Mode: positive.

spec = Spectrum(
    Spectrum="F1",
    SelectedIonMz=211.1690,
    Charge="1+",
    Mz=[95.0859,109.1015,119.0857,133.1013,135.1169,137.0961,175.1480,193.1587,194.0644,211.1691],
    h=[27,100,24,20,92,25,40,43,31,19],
    ann=["C7H11+","C8H13+","","C10H13+","C10H15+","C9H13O+","C13H19+","C13H21O+","","C13H23O2+ precursor"]
)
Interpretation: Composition C13H23O2+; not identified further. Confidence 1.00. Retention 12.5 min.

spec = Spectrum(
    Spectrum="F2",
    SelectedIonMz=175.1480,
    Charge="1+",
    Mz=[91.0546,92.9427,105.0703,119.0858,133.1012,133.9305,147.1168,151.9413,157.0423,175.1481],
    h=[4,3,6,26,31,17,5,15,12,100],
    ann=["C7H7+","","C8H9+","C9H11+","C10H13+","","C11H15+","","","C13H19+ precursor"]
)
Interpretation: Composition C13H19+; not identified further. Confidence 1.00. Retention 12.5 min.

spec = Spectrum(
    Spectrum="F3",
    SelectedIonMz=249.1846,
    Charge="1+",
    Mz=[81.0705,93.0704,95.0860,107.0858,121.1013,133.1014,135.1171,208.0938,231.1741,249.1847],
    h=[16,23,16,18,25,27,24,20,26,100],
    ann=["C6H9+","C7H9+","C7H11+","C8H11+","C9H13+","C10H13+","C10H15+","","","C16H25O2+ precursor"]
)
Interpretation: Composition C16H25O2+; not identified further. Confidence 1.00. Retention 12.5 min.

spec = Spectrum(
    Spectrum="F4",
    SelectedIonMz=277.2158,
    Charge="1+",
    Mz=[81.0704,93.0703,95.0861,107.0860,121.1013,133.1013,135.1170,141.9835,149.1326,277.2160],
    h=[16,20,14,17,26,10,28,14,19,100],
    ann=["C6H9+","C7H9+","C7H11+","C8H11+","C9H13+","C10H13+","C10H15+","","C11H17+","C18H29O2+ precursor"]
)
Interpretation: Composition C18H29O2+; not identified further. Class: Fatty Acyls. Confidence 1.00. Retention 12.6 min.

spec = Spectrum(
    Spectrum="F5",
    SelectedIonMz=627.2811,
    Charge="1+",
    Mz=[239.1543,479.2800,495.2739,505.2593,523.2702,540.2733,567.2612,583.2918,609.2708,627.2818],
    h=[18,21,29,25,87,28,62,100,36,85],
    ann=["C16H19N2+","","","","","","C33H35N4O5+","C34H39N4O5+","C35H37N4O6+","C35H39N4O7+ precursor"]
)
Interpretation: Ion C35H39N4O7+, likely [M+H]+ of C35H38N4O7; structure open. Class: Tetrapyrroles and derivatives. Confidence 0.92. Retention 12.8 min.

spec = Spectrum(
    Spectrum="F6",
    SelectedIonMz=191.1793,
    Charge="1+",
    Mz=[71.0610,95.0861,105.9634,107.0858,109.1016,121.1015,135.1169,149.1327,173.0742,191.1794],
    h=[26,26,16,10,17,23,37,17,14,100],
    ann=["","C7H11+","","C8H11+","C8H13+","C9H13+","C10H15+","C11H17+","","C14H23+ precursor"]
)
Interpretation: Composition C14H23+; not identified further. Confidence 0.99. Retention 12.9 min.

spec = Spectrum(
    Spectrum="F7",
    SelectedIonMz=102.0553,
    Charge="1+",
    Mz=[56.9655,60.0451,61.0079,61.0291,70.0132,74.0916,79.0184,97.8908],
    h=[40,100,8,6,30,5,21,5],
    ann=["","C2H6NO+","","C2H5O2+","","","",""]
)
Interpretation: Composition C4H8NO2+; not identified further. Class: Carboxylic acids and derivatives. Confidence 0.99. Retention 13.0 min.

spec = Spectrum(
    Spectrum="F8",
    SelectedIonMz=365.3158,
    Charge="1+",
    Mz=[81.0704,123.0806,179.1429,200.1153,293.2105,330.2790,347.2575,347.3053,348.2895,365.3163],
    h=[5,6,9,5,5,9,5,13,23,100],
    ann=["C6H9+","C8H11O+","C12H19O+","","","C22H36NO+","","C22H39N2O+","C22H38NO2+","C22H41N2O2+ precursor"]
)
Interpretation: Ion C22H41N2O2+, likely [M+H]+ of C22H40N2O2; structure open. Confidence 0.72. Retention 13.3 min.

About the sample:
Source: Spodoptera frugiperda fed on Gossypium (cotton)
Mass spectrometer: Q Exactive
Preparation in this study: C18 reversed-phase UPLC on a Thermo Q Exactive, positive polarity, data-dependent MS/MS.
Material: larval faeces
Method: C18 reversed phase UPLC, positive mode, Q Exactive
Study: Massive Cotton pos gutcontent faeces
